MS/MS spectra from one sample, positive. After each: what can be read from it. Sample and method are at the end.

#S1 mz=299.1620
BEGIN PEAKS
55.054:0.10 = C4H7+
57.069:0.21 = C4H9+ from *CCCC
83.085:0.26 = C6H11+
98.984:0.11 = H4O4P+
101.095:0.42 = C6H13O+ from *CCOCCCC
124.999:0.06
143.010:0.27 = C2H8O5P+
199.072:1.00 = C6H16O5P+ from *OP(=O)(O)OCCOCCCC
267.174:0.04
299.164:0.26 = precursor
END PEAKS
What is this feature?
[M+H]+ of Bis(2-butoxyethyl) hydrogen phosphate (C12H27O6P); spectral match. CCCCOCCOP(=O)(O)OCCOCCCC. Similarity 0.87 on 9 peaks. RT = 575 s

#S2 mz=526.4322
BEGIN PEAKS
57.070:0.05 = C4H9+
71.085:0.12 = C5H11+
85.101:0.10 = C6H13+
89.059:0.88
107.070:0.08 = C4H11O3+
133.085:1.00
177.112:0.25
239.148:0.06 = C10H23O6+
283.175:0.05 = C12H27O7+
327.200:0.15 = C14H31O8+
END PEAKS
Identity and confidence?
Ion C27H60NO8+, likely [M+NH4]+ of C27H56O8; structure open. Likely class: Organooxygen compounds. Estimated probability 0.97. RT = 691 s.
Ranked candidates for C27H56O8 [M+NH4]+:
CCCCCCCCCCCCCOCCOCCOCCOCCOCCOCCOCCO: 19%
CCCCCCCCCCCC(C)OCCOCCOCCOCCOCCOCCOCCO (in silico): 10%
other: 71%

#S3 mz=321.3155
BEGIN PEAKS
69.069:0.07 = C5H9+
81.069:0.07 = C6H9+
83.085:0.13 = C6H11+
95.085:0.13 = C7H11+
97.101:0.16 = C7H13+
109.101:0.11 = C8H13+
111.116:0.11 = C8H15+
121.101:0.05 = C9H13+
123.116:0.07 = C9H15+
135.116:0.08 = C10H15+
137.132:0.04 = C10H17+
149.132:0.06 = C11H17+
303.304:0.24 = C22H39+ loss of H2O
321.314:1.00 = precursor
END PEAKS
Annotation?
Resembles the [M+H-H2O]+ spectrum of FA 18:1 (m/z 265.2526); the precursor differs by +C4H8. That gives C22H41O+. Reads as C4H8 more (longer chain). RT = 693 s

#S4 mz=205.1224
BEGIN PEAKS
117.070:0.04 = C9H9+ loss of C4H8O2
131.085:0.09 = C10H11+ loss of C3H6O2
145.065:0.05 = C10H9O+ loss of C3H8O
145.101:0.95 = C11H13+ loss of C2H4O2
159.116:0.12 = C12H15+ loss of CH2O2
163.075:0.13 = C10H11O2+ loss of C3H6
163.111:0.04 = C11H15O+ loss of C2H2O
173.095:0.06 = C12H13O+ loss of CH4O
177.090:0.09 = C11H13O2+ loss of C2H4
177.127:0.05 = C12H17O+ loss of CO
187.075:0.05
187.111:0.07 = C13H15O+ loss of H2O
205.121:1.00 = precursor
END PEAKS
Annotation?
Composition C13H17O2+; not identified further. Estimated probability 1.00. RT = 877 s

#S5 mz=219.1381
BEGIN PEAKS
145.101:0.15 = C11H13+ loss of C3H6O2
159.080:0.10 = C11H11O+ loss of C3H8O
159.116:0.25 = C12H15+ loss of C2H4O2
163.075:0.13 = C10H11O2+ loss of C4H8
173.096:0.16 = C12H13O+ loss of C2H6O
173.132:0.11 = C13H17+ loss of CH2O2
177.091:0.14 = C11H13O2+ loss of C3H6
191.070:0.10
191.106:0.19 = C12H15O2+ loss of C2H4
191.142:0.07 = C13H19O+ loss of CO
201.053:0.07
201.091:0.11
201.127:0.13 = C14H17O+ loss of H2O
219.136:1.00 = precursor
END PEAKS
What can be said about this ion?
Composition C14H19O2+; not identified further. Estimated probability 1.00. RT = 947 s

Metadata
Source given for the study: environmental samples
Acquired on: LTQ Orbitrap Elite
Material: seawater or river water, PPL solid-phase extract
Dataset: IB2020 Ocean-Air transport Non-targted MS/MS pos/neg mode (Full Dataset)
